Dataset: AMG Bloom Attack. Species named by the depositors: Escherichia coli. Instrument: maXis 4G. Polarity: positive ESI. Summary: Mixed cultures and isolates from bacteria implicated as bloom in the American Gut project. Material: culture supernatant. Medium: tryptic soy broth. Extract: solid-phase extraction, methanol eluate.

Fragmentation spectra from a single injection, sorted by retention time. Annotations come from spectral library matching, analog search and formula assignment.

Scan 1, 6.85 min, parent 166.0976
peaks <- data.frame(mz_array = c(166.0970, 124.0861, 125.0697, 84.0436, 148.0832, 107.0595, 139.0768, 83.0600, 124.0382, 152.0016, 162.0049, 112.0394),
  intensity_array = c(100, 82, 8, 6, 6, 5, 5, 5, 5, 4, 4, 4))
C8H12N3O+; most likely C8H11N3O as [M+H]+. No structure assigned. Confidence 0.98.
Chance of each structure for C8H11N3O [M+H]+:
0.07 CC(=O)Nc1cnc(C)nc1C (in silico)
0.07 N-(2,5-dimethylpyrimidin-4-yl)acetamide, CC(=O)Nc1nc(C)ncc1C (in silico)
0.06 N-(4,6-dimethylpyrimidin-2-yl)acetamide, CC(=O)Nc1nc(C)cc(C)n1
0.06 1-(4,6-dimethyl-1,3,5-triazin-2-yl)propan-2-one, CC(=O)Cc1nc(C)nc(C)n1
0.03 N-(2,6-dimethylpyrimidin-4-yl)acetamide, CC(=O)Nc1cc(C)nc(C)n1 (in silico)
0.71 none of these
Assigned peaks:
83.0600 C4H7N2+ (loss of C4H5NO)
84.0436 C4H6NO+ (loss of C4H6N2)
107.0595 C6H7N2+ (loss of C2H5NO)
124.0861 C6H10N3+ (loss of C2H2O)
125.0697 C6H9N2O+ (loss of C2H3N)
166.0970 C8H12N3O+ (precursor)

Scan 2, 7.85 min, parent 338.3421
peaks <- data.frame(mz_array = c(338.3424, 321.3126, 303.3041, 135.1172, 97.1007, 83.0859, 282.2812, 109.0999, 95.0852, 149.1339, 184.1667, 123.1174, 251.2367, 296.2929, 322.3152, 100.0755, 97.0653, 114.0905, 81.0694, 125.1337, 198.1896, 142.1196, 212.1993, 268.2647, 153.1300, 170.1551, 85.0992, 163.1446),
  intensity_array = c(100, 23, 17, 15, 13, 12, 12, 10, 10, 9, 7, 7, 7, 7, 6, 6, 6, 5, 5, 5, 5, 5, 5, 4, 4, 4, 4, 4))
Level 3: C22H43NO | [M+H]+ | FA 22:1 amide or isomer.
Assigned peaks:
81.0694 C6H9+
83.0859 C6H11+
95.0852 C7H11+
97.0653 C6H9O+
97.1007 C7H13+
100.0755 C5H10NO+
109.0999 C8H13+
114.0905 C6H12NO+
123.1174 C9H15+
125.1337 C9H17+
135.1172 C10H15+
170.1551 C10H20NO+ (loss of C12H24)
212.1993 C13H26NO+ (loss of C9H18)
268.2647 C17H34NO+ (loss of C5H10)
282.2812 C18H36NO+ (loss of C4H8)
303.3041 C22H39+ (loss of H2O + NH3)
321.3126 C22H41O+ (loss of NH3)
338.3424 C22H44NO+ (precursor)

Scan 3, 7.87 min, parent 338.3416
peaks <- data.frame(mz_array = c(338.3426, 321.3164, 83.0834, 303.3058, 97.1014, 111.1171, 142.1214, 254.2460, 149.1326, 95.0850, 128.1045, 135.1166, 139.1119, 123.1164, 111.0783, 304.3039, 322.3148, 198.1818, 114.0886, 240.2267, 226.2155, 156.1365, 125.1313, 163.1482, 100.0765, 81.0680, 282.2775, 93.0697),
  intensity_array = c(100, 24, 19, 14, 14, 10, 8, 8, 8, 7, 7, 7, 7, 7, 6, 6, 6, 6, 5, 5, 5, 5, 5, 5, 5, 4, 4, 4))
C22H44NO+; most likely C22H43NO as [M+H]+. No structure assigned. Confidence 0.96.
Assigned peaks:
81.0680 C6H9+
93.0697 C7H9+
95.0850 C7H11+
97.1014 C7H13+
100.0765 C5H10NO+
111.1171 C8H15+
123.1164 C9H15+
125.1313 C9H17+
135.1166 C10H15+
139.1119 C9H15O+ (loss of C13H29N)
142.1214 C8H16NO+ (loss of C14H28)
149.1326 C11H17+ (loss of C11H27NO)
156.1365 C9H18NO+ (loss of C13H26)
163.1482 C12H19+ (loss of C10H25NO)
226.2155 C14H28NO+ (loss of C8H16)
254.2460 C16H32NO+ (loss of C6H12)
282.2775 C18H36NO+ (loss of C4H8)
303.3058 C22H39+ (loss of H2O + NH3)
321.3164 C22H41O+ (loss of NH3)
338.3426 C22H44NO+ (precursor)

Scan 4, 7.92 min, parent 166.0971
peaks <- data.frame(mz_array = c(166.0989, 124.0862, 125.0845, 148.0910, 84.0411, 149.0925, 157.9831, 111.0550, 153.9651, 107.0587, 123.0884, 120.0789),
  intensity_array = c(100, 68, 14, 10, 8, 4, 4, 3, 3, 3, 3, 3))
C8H12N3O+; most likely C8H11N3O as [M+H]+. No structure assigned. Confidence 0.95.
Chance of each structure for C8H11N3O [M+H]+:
0.08 N-(2,5-dimethylpyrimidin-4-yl)acetamide, CC(=O)Nc1nc(C)ncc1C (in silico)
0.06 N-(2,6-dimethylpyrimidin-4-yl)acetamide, CC(=O)Nc1cc(C)nc(C)n1 (in silico)
0.06 N-(4,6-dimethylpyrimidin-2-yl)acetamide, CC(=O)Nc1nc(C)cc(C)n1
0.80 none of these
Assigned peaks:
107.0587 C6H7N2+ (loss of C2H5NO)
111.0550 C5H7N2O+ (loss of C3H5N)
124.0862 C6H10N3+ (loss of C2H2O)
166.0989 C8H12N3O+ (precursor)

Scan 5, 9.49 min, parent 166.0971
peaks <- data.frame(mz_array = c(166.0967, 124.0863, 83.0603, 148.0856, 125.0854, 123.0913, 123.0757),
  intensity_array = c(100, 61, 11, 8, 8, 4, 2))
C8H12N3O+; most likely C8H11N3O as [M+H]+. No structure assigned. Confidence 0.95.
Chance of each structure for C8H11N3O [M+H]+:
0.05 N-(4,6-dimethylpyrimidin-2-yl)acetamide, CC(=O)Nc1nc(C)cc(C)n1
0.05 N-(2,5-dimethylpyrimidin-4-yl)acetamide, CC(=O)Nc1nc(C)ncc1C (in silico)
0.90 none of these
Assigned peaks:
83.0603 C4H7N2+ (loss of C4H5NO)
123.0913 C7H11N2+ (loss of HNCO)
124.0863 C6H10N3+ (loss of C2H2O)
148.0856 C8H10N3+ (loss of H2O)
166.0967 C8H12N3O+ (precursor)

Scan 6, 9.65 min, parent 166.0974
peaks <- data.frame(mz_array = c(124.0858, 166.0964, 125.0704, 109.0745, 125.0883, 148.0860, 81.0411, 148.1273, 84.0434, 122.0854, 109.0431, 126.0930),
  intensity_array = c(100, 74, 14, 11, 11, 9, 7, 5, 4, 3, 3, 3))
C8H12N3O+; most likely C8H11N3O as [M+H]+. No structure assigned. Confidence 0.97.
Chance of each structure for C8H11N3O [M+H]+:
0.05 N-(4,6-dimethylpyrimidin-2-yl)acetamide, CC(=O)Nc1nc(C)cc(C)n1
0.05 N-(2,5-dimethylpyrimidin-4-yl)acetamide, CC(=O)Nc1nc(C)ncc1C (in silico)
0.90 none of these
Assigned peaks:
84.0434 C4H6NO+ (loss of C4H6N2)
109.0745 C6H9N2+ (loss of C2H3NO)
124.0858 C6H10N3+ (loss of C2H2O)
125.0704 C6H9N2O+ (loss of C2H3N)
148.0860 C8H10N3+ (loss of H2O)
166.0964 C8H12N3O+ (precursor)

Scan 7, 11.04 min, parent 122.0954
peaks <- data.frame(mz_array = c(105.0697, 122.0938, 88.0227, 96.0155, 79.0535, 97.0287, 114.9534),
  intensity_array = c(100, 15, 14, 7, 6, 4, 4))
Composition C8H12N+; not identified further. Confidence 0.99.
Assigned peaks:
79.0535 C6H7+ (loss of C2H5N)
105.0697 C8H9+ (loss of NH3)

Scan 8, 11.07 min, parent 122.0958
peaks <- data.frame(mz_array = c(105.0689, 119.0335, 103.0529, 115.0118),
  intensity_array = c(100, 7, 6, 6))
Composition C8H12N+; not identified further. Confidence 0.98.
Assigned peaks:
105.0689 C8H9+ (loss of NH3)

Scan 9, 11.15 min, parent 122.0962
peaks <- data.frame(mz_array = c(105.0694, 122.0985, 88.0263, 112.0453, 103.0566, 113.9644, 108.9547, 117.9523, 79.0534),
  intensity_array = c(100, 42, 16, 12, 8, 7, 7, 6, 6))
Composition C8H12N+; not identified further. Class: Benzene and substituted derivatives. Confidence 0.98.
Assigned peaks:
79.0534 C6H7+ (loss of C2H5N)
105.0694 C8H9+ (loss of NH3)

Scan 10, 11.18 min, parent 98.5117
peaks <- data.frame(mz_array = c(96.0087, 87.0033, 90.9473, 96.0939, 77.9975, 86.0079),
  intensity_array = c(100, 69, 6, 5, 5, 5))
Not annotated.

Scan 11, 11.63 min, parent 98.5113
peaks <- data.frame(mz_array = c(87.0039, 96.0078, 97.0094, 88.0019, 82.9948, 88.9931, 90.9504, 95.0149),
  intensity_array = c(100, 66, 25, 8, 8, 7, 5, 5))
Unknown.

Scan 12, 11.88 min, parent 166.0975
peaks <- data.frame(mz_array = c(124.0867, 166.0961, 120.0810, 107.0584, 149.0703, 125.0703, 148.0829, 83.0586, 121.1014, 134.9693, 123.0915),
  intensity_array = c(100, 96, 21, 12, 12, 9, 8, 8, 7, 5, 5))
C8H12N3O+; most likely C8H11N3O as [M+H]+. No structure assigned. Confidence 0.84.
Assigned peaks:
83.0586 C4H7N2+ (loss of C4H5NO)
107.0584 C6H7N2+ (loss of C2H5NO)
123.0915 C7H11N2+ (loss of HNCO)
124.0867 C6H10N3+ (loss of C2H2O)
125.0703 C6H9N2O+ (loss of C2H3N)
149.0703 C8H9N2O+ (loss of NH3)
166.0961 C8H12N3O+ (precursor)
